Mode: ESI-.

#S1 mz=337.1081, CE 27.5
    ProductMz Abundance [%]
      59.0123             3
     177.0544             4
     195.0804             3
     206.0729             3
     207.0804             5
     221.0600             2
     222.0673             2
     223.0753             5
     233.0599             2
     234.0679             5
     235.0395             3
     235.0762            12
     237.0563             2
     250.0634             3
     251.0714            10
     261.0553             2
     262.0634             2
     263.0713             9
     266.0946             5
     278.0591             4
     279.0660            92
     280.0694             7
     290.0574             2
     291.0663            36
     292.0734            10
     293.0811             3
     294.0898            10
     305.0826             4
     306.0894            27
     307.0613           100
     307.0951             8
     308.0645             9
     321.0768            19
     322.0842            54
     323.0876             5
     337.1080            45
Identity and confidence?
Level 3: related to the [M-H]- ion of 3-(3,4-dimethoxyphenyl)-6-hydroxy-4-methyl-2H-chromen-2-one, COc1ccc(-c2c(C)c3cc(O)ccc3oc2=O)cc1OC, with +C2H2 (+26.0157 Da). Ion C20H17O5-, neutral C20H18O5. The scaffold is a hypothesis.
Peaks: 221.0600 = C15H9O2-; 235.0762 = C16H11O2-; 237.0563 = C15H9O3-; 251.0714 = C16H11O3- (C4H6O2 lost); 263.0713 = C17H11O3- (C3H6O2 lost); 279.0660 = C17H11O4- (C3H6O lost); 291.0663 = C18H11O4- (C2H6O lost); 305.0826 = C19H13O4- (CH4O lost); 307.0613 = C18H11O5- (C2H6 lost); 321.0768 = C19H13O5- (CH4 lost); 322.0842 = C19H14O5-•; 337.1080 = C20H17O5- precursor

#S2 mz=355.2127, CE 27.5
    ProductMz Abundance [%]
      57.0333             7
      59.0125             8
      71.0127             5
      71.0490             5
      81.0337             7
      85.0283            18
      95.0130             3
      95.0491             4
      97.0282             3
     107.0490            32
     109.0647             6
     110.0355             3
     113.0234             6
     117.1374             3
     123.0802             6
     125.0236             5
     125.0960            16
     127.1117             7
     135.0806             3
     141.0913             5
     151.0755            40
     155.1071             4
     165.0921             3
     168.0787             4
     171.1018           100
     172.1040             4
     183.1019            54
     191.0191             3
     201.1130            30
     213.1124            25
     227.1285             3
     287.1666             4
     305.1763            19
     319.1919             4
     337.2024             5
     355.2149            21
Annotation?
Ion formula C19H31O6-; adduct and structure open.
Peaks: 81.0337 = C5H5O-; 125.0236 = C6H5O3-; 141.0913 = C8H13O2-; 171.1018 = C9H15O3-; 183.1019 = C10H15O3-; 201.1130 = C10H17O4-; 213.1124 = C11H17O4-; 305.1763 = C18H25O4- (CH6O2 lost); 319.1919 = C19H27O4- (2 H2O lost); 337.2024 = C19H29O5- (H2O lost); 355.2149 = C19H31O6- precursor

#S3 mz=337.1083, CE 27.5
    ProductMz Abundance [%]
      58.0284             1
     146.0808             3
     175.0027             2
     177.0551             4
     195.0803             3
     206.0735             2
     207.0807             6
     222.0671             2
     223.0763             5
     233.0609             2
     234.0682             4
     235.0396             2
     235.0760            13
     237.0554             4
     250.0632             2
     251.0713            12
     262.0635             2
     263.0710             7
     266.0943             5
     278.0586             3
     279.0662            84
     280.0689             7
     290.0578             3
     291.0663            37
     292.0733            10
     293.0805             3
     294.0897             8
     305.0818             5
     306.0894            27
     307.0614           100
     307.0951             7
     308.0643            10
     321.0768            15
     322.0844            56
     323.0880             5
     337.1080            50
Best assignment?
Ion C20H17O5-, likely [M-H]- of C20H18O5; structure open.
Peaks: 207.0807 = C15H11O-; 223.0763 = C15H11O2-; 235.0760 = C16H11O2-; 251.0713 = C16H11O3- (C4H6O2 lost); 263.0710 = C17H11O3- (C3H6O2 lost); 279.0662 = C17H11O4- (C3H6O lost); 291.0663 = C18H11O4- (C2H6O lost); 305.0818 = C19H13O4- (CH4O lost); 306.0894 = C19H14O4-•; 307.0614 = C18H11O5- (C2H6 lost); 321.0768 = C19H13O5- (CH4 lost); 322.0844 = C19H14O5-•; 337.1080 = C20H17O5- precursor

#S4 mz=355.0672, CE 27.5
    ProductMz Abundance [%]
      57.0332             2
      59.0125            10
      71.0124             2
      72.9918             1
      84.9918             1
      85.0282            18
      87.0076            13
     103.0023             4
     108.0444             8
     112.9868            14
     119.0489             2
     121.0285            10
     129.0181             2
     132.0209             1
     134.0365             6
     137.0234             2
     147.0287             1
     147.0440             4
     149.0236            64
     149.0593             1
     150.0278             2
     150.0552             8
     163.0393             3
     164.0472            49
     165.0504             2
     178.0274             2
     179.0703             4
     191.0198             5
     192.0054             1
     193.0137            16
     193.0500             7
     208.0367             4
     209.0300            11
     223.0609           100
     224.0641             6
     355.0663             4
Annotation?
Ion C15H15O10-, likely [M-H]- of C15H16O10; structure open. Likely class: Cinnamic acids and derivatives.
Peaks: 149.0236 = C8H5O3-; 164.0472 = C9H8O3-•; 191.0198 = C6H7O7-; 193.0137 = C9H5O5-; 193.0500 = C10H9O4-; 209.0300 = C6H9O8-; 223.0609 = C11H11O5-; 355.0663 = C15H15O10- precursor

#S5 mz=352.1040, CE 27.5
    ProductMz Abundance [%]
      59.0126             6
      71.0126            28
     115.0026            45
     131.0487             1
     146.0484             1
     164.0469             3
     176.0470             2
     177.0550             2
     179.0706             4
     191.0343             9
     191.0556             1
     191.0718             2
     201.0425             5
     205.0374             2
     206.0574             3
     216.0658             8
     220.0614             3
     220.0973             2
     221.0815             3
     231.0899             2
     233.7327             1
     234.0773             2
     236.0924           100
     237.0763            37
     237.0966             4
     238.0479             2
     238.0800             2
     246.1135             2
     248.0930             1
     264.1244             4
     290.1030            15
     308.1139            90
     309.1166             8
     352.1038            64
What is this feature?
Ion formula C16H18NO8-; adduct and structure open. Likely class: Carboxylic acids and derivatives.
Peaks: 191.0343 = C10H7O4-; 216.0658 = C12H10NO3-; 236.0924 = C12H14NO4-; 237.0763 = C12H13O5-; 264.1244 = C14H18NO4- (C2O4 lost); 290.1030 = C15H16NO5- (CH2O3 lost); 308.1139 = C15H18NO6- (CO2 lost); 352.1038 = C16H18NO8- precursor

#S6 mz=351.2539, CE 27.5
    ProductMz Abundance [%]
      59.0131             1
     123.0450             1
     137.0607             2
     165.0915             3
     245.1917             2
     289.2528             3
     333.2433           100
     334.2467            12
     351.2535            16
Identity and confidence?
Ion C21H35O4-, likely [M-H]- of C21H36O4; structure open.
Peaks: 333.2433 = C21H33O3- (H2O lost); 351.2535 = C21H35O4- precursor

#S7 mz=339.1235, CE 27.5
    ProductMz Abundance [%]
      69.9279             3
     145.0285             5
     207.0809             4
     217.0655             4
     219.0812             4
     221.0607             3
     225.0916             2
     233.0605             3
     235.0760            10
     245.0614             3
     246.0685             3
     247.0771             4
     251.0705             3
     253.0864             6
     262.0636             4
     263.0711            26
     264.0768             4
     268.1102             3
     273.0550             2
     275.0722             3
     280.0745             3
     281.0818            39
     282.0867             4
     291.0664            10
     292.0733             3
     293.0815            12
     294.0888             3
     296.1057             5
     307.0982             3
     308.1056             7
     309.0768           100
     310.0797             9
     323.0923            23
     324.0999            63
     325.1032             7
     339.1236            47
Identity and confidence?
Ion C20H19O5-, likely [M-H]- of C20H20O5; structure open.
Peaks: 207.0809 = C15H11O-; 217.0655 = C16H9O-; 235.0760 = C16H11O2-; 247.0771 = C17H11O2- (C3H8O3 lost); 253.0864 = C16H13O3- (C4H6O2 lost); 263.0711 = C17H11O3- (C3H8O2 lost); 281.0818 = C17H13O4- (C3H6O lost); 291.0664 = C18H11O4- (C2H8O lost); 293.0815 = C18H13O4- (C2H6O lost); 309.0768 = C18H13O5- (C2H6 lost); 323.0923 = C19H15O5- (CH4 lost); 324.0999 = C19H16O5-•; 339.1236 = C20H19O5- precursor

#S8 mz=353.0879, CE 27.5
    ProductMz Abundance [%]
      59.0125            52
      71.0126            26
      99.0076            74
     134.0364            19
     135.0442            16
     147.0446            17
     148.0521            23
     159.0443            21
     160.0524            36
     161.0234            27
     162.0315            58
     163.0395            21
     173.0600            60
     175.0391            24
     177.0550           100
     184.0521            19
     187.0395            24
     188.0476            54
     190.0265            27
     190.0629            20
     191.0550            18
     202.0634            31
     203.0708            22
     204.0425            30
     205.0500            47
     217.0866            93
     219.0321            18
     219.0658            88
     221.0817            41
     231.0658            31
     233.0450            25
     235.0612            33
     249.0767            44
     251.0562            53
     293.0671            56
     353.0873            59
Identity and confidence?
Ion formula C16H17O9-; adduct and structure open.
Peaks: 134.0364 = C8H6O2-•; 147.0446 = C9H7O2-; 148.0521 = C9H8O2-•; 159.0443 = C10H7O2-; 160.0524 = C10H8O2-•; 162.0315 = C9H6O3-•; 163.0395 = C9H7O3-; 173.0600 = C11H9O2-; 177.0550 = C10H9O3-; 184.0521 = C12H8O2-•; 187.0395 = C11H7O3-; 188.0476 = C11H8O3-•; 190.0265 = C10H6O4-•; 190.0629 = C11H10O3-•; 202.0634 = C12H10O3-•; 203.0708 = C12H11O3-; 204.0425 = C11H8O4-•; 205.0500 = C11H9O4-; 217.0866 = C13H13O3-; 219.0658 = C12H11O4-; 221.0817 = C12H13O4-; 231.0658 = C13H11O4-; 233.0450 = C12H9O5-; 235.0612 = C12H11O5-; 249.0767 = C13H13O5-; 251.0562 = C12H11O6-; 293.0671 = C14H13O7- (C2H4O2 lost); 353.0873 = C16H17O9- precursor

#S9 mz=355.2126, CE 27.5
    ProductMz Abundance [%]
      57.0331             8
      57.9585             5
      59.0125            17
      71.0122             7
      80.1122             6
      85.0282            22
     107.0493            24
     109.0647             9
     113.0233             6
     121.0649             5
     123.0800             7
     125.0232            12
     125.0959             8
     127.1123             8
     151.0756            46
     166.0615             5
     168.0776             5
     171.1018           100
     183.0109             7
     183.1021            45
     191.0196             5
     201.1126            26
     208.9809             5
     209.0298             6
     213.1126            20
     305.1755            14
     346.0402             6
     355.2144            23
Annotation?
Ion formula C19H31O6-; adduct and structure open.
Peaks: 127.1123 = C8H15O-; 151.0756 = C9H11O2-; 171.1018 = C9H15O3-; 183.1021 = C10H15O3-; 201.1126 = C10H17O4-; 213.1126 = C11H17O4-; 305.1755 = C18H25O4- (CH6O2 lost); 355.2144 = C19H31O6- precursor

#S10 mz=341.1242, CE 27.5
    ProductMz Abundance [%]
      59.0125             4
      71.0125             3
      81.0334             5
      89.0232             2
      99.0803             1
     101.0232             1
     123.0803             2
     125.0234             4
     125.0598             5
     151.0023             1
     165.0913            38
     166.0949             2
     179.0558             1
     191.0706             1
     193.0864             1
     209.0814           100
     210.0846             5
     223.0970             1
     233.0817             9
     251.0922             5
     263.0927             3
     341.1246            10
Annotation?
Ion C16H21O8-, likely [M-H]- of C16H22O8; structure open.
Peaks: 165.0913 = C10H13O2-; 209.0814 = C11H13O4-; 233.0817 = C13H13O4-; 251.0922 = C13H15O5- (C3H6O3 lost); 341.1246 = C16H21O8- precursor

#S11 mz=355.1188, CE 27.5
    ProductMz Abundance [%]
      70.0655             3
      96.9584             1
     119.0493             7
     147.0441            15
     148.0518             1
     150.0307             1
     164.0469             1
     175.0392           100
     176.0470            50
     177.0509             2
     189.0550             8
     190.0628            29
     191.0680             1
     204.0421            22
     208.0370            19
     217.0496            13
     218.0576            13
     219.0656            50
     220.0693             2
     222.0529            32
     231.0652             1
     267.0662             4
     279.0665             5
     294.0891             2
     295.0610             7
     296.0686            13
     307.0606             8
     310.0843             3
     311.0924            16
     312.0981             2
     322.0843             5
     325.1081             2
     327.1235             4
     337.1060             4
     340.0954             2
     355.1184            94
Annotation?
Ion formula C20H19O6-; adduct and structure open.
Peaks: 175.0392 = C10H7O3-; 176.0470 = C10H8O3-•; 189.0550 = C11H9O3-; 190.0628 = C11H10O3-•; 204.0421 = C11H8O4-•; 208.0370 = C10H8O5-•; 218.0576 = C12H10O4-•; 219.0656 = C12H11O4-; 222.0529 = C11H10O5-•; 279.0665 = C17H11O4- (C3H8O2 lost); 295.0610 = C17H11O5- (C3H8O lost); 296.0686 = C17H12O5-•; 307.0606 = C18H11O5- (C2H8O lost); 311.0924 = C18H15O5- (C2H4O lost); 355.1184 = C20H19O6- precursor

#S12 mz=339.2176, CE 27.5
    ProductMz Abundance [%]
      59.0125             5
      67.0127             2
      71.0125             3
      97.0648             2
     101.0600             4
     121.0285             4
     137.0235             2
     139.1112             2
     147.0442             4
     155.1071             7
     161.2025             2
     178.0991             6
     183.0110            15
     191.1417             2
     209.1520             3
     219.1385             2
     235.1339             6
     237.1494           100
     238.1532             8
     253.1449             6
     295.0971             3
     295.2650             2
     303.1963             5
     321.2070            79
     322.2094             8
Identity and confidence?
Ion C19H31O5-, likely [M-H]- of C19H32O5; structure open.
Peaks: 155.1071 = C9H15O2-; 235.1339 = C14H19O3-; 237.1494 = C14H21O3-; 253.1449 = C14H21O4- (C5H10O lost); 303.1963 = C19H27O3- (2 H2O lost); 321.2070 = C19H29O4- (H2O lost)

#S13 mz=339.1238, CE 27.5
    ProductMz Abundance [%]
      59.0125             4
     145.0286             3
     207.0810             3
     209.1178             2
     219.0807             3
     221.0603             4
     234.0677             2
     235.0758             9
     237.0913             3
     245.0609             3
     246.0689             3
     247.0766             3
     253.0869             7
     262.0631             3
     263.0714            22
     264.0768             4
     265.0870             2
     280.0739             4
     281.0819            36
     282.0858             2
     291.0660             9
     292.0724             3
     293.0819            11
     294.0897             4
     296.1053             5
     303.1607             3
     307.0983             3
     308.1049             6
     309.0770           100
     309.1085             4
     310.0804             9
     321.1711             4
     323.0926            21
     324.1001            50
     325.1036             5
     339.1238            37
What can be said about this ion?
Ion C20H19O5-, likely [M-H]- of C20H20O5; structure open.
Peaks: 235.0758 = C16H11O2-; 253.0869 = C16H13O3- (C4H6O2 lost); 263.0714 = C17H11O3- (C3H8O2 lost); 281.0819 = C17H13O4- (C3H6O lost); 291.0660 = C18H11O4- (C2H8O lost); 293.0819 = C18H13O4- (C2H6O lost); 309.0770 = C18H13O5- (C2H6 lost); 323.0926 = C19H15O5- (CH4 lost); 324.1001 = C19H16O5-•; 339.1238 = C20H19O5- precursor

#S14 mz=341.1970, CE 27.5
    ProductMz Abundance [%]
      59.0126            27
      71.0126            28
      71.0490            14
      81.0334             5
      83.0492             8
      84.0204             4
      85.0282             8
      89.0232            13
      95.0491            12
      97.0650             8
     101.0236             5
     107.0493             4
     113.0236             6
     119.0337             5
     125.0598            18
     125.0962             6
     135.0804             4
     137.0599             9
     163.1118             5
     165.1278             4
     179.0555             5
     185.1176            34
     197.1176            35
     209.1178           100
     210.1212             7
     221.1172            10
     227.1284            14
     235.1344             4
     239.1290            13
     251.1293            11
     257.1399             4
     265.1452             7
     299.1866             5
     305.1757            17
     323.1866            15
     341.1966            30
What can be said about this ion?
Ion C18H29O6-, likely [M-H]- of C18H30O6; structure open.
Peaks: 97.0650 = C6H9O-; 101.0236 = C4H5O3-; 113.0236 = C5H5O3-; 137.0599 = C8H9O2-; 165.1278 = C11H17O-; 179.0555 = C6H11O6-; 185.1176 = C10H17O3-; 197.1176 = C11H17O3-; 209.1178 = C12H17O3-; 227.1284 = C12H19O4-; 235.1344 = C14H19O3-; 239.1290 = C13H19O4-; 251.1293 = C14H19O4- (C4H10O2 lost); 257.1399 = C13H21O5- (C5H8O lost); 265.1452 = C15H21O4- (C3H8O2 lost); 299.1866 = C16H27O5- (C2H2O lost); 305.1757 = C18H25O4- (2 H2O lost); 323.1866 = C18H27O5- (H2O lost); 341.1966 = C18H29O6- precursor

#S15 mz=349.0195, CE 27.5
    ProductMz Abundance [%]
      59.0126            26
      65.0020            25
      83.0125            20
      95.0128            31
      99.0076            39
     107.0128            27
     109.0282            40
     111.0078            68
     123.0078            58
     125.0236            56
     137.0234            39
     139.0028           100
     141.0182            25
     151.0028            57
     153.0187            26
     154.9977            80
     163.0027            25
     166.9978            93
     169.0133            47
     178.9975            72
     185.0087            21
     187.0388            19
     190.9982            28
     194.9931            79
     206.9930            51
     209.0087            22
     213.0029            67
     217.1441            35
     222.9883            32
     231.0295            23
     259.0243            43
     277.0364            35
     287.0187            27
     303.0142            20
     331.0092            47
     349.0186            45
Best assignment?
Ion formula C15H9O10-; adduct and structure open.
Peaks: 153.0187 = C7H5O4-; 185.0087 = C7H5O6-; 209.0087 = C9H5O6-; 231.0295 = C12H7O5-; 259.0243 = C13H7O6- (C2H2O4 lost); 277.0364 = C13H9O7- (C2O3 lost); 349.0186 = C15H9O10- precursor

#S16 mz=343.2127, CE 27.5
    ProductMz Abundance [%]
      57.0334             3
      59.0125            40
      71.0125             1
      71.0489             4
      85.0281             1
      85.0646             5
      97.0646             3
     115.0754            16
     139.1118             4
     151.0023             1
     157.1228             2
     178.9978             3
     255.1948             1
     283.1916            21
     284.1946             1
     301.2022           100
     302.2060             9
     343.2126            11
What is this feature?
Ion formula C18H31O6-; adduct and structure open.
Peaks: 283.1916 = C16H27O4- (C2H4O2 lost); 301.2022 = C16H29O5- (C2H2O lost); 343.2126 = C18H31O6- precursor

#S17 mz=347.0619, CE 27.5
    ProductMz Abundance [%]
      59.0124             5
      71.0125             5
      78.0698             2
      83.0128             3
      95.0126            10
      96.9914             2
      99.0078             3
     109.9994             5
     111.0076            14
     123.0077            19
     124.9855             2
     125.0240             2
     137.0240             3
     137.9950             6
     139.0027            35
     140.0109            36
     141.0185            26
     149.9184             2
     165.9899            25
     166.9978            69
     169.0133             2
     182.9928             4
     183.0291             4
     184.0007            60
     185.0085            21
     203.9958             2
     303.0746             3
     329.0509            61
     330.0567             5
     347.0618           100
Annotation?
Ion C13H15O11-, likely [M-H]- of C13H16O11; structure open.
Structure candidates for C13H16O11 [M-H]-, most likely first: O=C(O)c1cc(O)c(O)c(O)c1OC1OC(CO)C(O)C(O)C1O, p=0.19; something else, p=0.81
Peaks: 137.0240 = C7H5O3-; 140.0109 = C6H4O4-•; 141.0185 = C6H5O4-; 183.0291 = C8H7O5-; 184.0007 = C7H4O6-•; 185.0085 = C7H5O6-; 329.0509 = C13H13O10- (H2O lost); 347.0618 = C13H15O11- precursor

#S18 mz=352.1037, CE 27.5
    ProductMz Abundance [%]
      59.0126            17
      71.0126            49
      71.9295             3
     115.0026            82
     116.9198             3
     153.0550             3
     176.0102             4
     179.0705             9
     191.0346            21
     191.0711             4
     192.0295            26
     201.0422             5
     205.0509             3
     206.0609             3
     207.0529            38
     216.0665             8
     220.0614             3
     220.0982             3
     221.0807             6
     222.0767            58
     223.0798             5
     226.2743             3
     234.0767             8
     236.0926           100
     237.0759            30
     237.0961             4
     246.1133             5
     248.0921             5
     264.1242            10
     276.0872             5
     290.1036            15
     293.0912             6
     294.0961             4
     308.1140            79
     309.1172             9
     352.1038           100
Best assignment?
Ion C16H18NO8-, likely [M-H]- of C16H19NO8; structure open. Likely class: Carboxylic acids and derivatives.
Structure candidates for C16H19NO8 [M-H]-, most likely first: COc1cc(C=CC(=O)NC(CC(=O)O)C(=O)O)cc(OC)c1OC (in silico), p=0.19; COc1cc(OC)c(C=CC(=O)NC(CC(=O)O)C(=O)O)c(OC)c1, p=0.04; something else, p=0.77
Peaks: 179.0705 = C10H11O3-; 191.0346 = C10H7O4-; 192.0295 = C9H6NO4-; 207.0529 = C10H9NO4-•; 216.0665 = C12H10NO3-; 222.0767 = C11H12NO4-; 234.0767 = C12H12NO4-; 236.0926 = C12H14NO4-; 246.1133 = C14H16NO3-; 248.0921 = C13H14NO4-; 264.1242 = C14H18NO4- (C2O4 lost); 276.0872 = C14H14NO5- (C2H4O3 lost); 290.1036 = C15H16NO5- (CH2O3 lost); 308.1140 = C15H18NO6- (CO2 lost); 352.1038 = C16H18NO8- precursor

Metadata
Source given for the study: Indigofera bungeana
MS platform: Q Exactive
Dataset: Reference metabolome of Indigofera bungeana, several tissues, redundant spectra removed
